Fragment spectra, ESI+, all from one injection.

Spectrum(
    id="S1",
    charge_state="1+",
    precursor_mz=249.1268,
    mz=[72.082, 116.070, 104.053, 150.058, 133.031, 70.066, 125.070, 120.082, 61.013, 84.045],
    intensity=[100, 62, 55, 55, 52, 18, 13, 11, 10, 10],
    ann=["C4H10N+", "C5H10NO2+", "C4H10NS+", "C5H12NO2S+ loss of C5H9NO", "C5H9O2S+", "C4H8N+", "", "", "", "C4H6NO+"]
)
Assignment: Composition C10H21N2O3S+; not identified further. Likely class: Carboxylic acids and derivatives. Estimated probability 0.99. RT 0.6 min.

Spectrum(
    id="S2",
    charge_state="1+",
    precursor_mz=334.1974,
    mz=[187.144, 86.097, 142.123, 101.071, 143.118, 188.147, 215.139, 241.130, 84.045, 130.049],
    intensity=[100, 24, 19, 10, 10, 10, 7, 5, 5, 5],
    ann=["C9H19N2O2+", "C5H12N+", "C8H16NO+", "C4H9N2O+", "C7H15N2O+", "", "C10H19N2O3+", "", "C4H6NO+", ""]
)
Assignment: Ion C14H28N3O6+, likely [M+H]+ of C14H27N3O6; structure open. Likely class: Polypeptides. Estimated probability 0.97. RT 0.6 min.
Candidates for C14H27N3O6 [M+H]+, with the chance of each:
  0.19 Thr-Leu-Thr, CC(C)CC(NC(=O)C(N)C(C)O)C(=O)NC(C(=O)O)C(C)O
  0.11 Thr-Ile-Thr, CCC(C)C(NC(=O)C(N)C(C)O)C(=O)NC(C(=O)O)C(C)O
  0.70 none of these

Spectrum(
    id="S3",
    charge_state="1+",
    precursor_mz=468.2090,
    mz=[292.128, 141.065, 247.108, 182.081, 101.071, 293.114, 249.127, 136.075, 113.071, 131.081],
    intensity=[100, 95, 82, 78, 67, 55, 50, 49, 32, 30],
    ann=["C14H18N3O4+", "", "C13H15N2O3+", "C9H12NO3+", "C4H9N2O+", "C14H17N2O5+", "", "", "C5H9N2O+", "C5H11N2O2+"]
)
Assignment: Ion C20H30N5O8+, likely [M+H]+ of C20H29N5O8; structure open. Likely class: Polypeptides. Estimated probability 0.93. RT 0.6 min.
Candidates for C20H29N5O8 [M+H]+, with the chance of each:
  0.20 CC(O)C(NC(=O)CN)C(=O)NC(CCC(N)=O)C(=O)NC(Cc1ccc(O)cc1)C(=O)O (in silico)
  0.80 none of these

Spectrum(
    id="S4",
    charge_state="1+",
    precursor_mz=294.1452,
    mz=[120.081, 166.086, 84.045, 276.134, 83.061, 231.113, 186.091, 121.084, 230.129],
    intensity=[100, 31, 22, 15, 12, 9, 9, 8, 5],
    ann=["", "C9H12NO2+", "C4H6NO+", "C14H18N3O3+ loss of H2O", "C4H7N2+", "C13H15N2O2+ loss of CH5NO2", "C12H12NO+", "", "C13H16N3O+ loss of CH2O2 + H2O"]
)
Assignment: Composition C14H20N3O4+; not identified further. Likely class: Carboxylic acids and derivatives. Estimated probability 1.00. RT 0.9 min.

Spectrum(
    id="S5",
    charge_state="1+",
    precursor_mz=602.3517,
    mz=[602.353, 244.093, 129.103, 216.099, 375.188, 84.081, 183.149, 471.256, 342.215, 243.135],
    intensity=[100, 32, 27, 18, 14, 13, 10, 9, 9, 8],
    ann=["precursor", "C9H14N3O5+", "", "", "C15H27N4O7+", "C5H10N+", "C10H19N2O+", "C20H35N6O7+", "", ""]
)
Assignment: Ion C26H48N7O9+, likely [M+H]+ of C26H47N7O9; structure open. Likely class: Carboxylic acids and derivatives. Estimated probability 0.99. RT 1.2 min.
Candidates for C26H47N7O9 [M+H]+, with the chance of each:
  0.09 CC(C)CC(NC(=O)C(CCC(=O)O)NC(=O)C(CC(N)=O)NC(=O)C(NC(=O)C(N)CCCCN)C(C)C)C(=O)O (in silico)
  0.04 CCC(C)C(NC(=O)C(CCC(=O)O)NC(=O)C(CC(N)=O)NC(=O)C(NC(=O)C(N)CCCCN)C(C)C)C(=O)O (in silico)
  0.87 none of these

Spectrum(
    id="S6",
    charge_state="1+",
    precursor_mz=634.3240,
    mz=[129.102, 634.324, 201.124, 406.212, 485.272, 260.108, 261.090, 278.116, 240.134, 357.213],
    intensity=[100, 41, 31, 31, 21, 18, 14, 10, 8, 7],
    ann=["", "precursor", "C9H17N2O3+", "", "", "", "", "", "C11H18N3O3+", ""]
)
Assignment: Ion C26H48N7O9S+, likely [M+H]+ of C26H47N7O9S; structure open. Likely class: Polypeptides. Estimated probability 0.92. RT 1.3 min.

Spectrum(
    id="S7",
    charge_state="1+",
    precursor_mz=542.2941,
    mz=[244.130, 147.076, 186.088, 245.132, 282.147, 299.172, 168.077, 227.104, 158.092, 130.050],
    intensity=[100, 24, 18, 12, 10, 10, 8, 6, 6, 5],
    ann=["C10H18N3O4+", "C5H11N2O3+", "C7H12N3O3+", "", "", "", "C7H10N3O2+", "", "C6H12N3O2+", "C5H8NO3+"]
)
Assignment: Ion C23H40N7O8+, likely [M+H]+ of C23H39N7O8; structure open. Likely class: Polypeptides. Estimated probability 0.98. RT 1.9 min.
Candidates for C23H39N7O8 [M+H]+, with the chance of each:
  0.10 CC(C)CC(NC(=O)CNC(=O)C(N)CCC(N)=O)C(=O)N1CCCC1C(=O)NC(CCC(N)=O)C(=O)O (in silico)
  0.03 CCC(C)C(NC(=O)CNC(=O)C(N)CCC(N)=O)C(=O)N1CCCC1C(=O)NC(CCC(N)=O)C(=O)O (in silico)
  0.87 none of these

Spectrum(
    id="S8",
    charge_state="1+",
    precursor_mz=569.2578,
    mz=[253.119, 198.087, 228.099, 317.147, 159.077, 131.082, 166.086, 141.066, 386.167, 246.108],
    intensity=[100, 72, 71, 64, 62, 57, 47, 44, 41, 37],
    ann=["C12H17N2O4+", "C8H12N3O3+", "C9H14N3O4+", "", "C6H11N2O3+", "C5H11N2O2+", "C9H12NO2+", "C6H9N2O2+", "C15H24N5O7+", "C9H16N3O5+"]
)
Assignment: Ion C24H37N6O10+, likely [M+H]+ of C24H36N6O10; structure open. Likely class: Polypeptides. Estimated probability 0.97. RT 1.9 min.

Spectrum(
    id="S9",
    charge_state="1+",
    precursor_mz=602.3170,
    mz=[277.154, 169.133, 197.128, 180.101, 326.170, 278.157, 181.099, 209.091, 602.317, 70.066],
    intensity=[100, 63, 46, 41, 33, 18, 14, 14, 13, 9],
    ann=["", "C9H17N2O+", "", "", "C15H24N3O5+", "", "C9H13N2O2+", "", "precursor", "C4H8N+"]
)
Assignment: Ion C30H44N5O8+, likely [M+H]+ of C30H43N5O8; structure open. Estimated probability 0.92. RT 3.6 min.
Candidates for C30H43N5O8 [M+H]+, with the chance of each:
  0.22 COC(=O)C(Cc1ccccc1)NC(=O)C1CCCN1C(=O)C(CCC(=O)O)NC(=O)C(NC(=O)C1CCCN1)C(C)C (in silico)
  0.78 none of these

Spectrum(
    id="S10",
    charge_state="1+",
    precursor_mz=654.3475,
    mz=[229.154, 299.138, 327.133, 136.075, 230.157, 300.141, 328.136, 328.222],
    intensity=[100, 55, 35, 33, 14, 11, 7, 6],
    ann=["", "", "", "", "", "", "", "C11H30N5O6+"]
)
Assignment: Ion C34H48N5O8+, likely [M+H]+ of C34H47N5O8; structure open. Likely class: Carboxylic acids and derivatives. Estimated probability 0.97. RT 3.7 min.
Candidates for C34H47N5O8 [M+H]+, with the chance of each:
  0.18 CC(C)CC(NC(=O)C1CCCN1C(=O)C(NC(=O)C(Cc1ccc(O)cc1)NC(=O)C(N)Cc1ccc(O)cc1)C(C)C)C(=O)O
  0.03 CCC(C)C(NC(=O)C1CCCN1C(=O)C(NC(=O)C(Cc1ccc(O)cc1)NC(=O)C(N)Cc1ccc(O)cc1)C(C)C)C(=O)O (in silico)
  0.79 none of these

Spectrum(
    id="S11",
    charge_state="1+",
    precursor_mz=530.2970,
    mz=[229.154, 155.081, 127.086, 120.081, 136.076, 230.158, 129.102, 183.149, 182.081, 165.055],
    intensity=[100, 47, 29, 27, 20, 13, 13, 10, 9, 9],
    ann=["C11H21N2O3+", "C7H11N2O2+", "C6H11N2O+", "", "", "", "", "C10H19N2O+", "C9H12NO3+", "C9H9O3+"]
)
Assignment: Ion C27H40N5O6+, likely [M+H]+ of C27H39N5O6; structure open. Likely class: Polypeptides. Estimated probability 0.95. RT 3.7 min.
Candidates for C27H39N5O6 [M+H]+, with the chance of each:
  0.49 CCC(C)C(NC(=O)C1CCCN1C(=O)C(Cc1ccccc1)NC(=O)C1CCCN1C(=O)CN)C(=O)O
  0.21 CC(C)CC(NC(=O)C1CCCN1C(=O)C(Cc1ccccc1)NC(=O)C1CCCN1C(=O)CN)C(=O)O
  0.30 none of these

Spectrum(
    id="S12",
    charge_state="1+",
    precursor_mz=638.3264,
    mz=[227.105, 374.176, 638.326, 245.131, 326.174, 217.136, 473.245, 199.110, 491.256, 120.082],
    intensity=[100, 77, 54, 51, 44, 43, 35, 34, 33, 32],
    ann=["", "", "precursor", "C11H18FN2O3+", "", "C10H18FN2O2+", "", "C7H12FN6+", "", ""]
)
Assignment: Level 4: C36H40FN7O3 | [M+H]+. RT 3.8 min.

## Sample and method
Species: Mus musculus
Mass spectrometer: impact
Preparation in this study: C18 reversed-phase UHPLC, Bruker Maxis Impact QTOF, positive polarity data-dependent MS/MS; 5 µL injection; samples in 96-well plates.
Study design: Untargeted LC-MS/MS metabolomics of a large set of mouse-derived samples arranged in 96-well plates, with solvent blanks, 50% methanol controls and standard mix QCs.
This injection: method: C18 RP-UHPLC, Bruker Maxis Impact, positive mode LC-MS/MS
Keywords: GNPS, Metabolomics, mus musculus
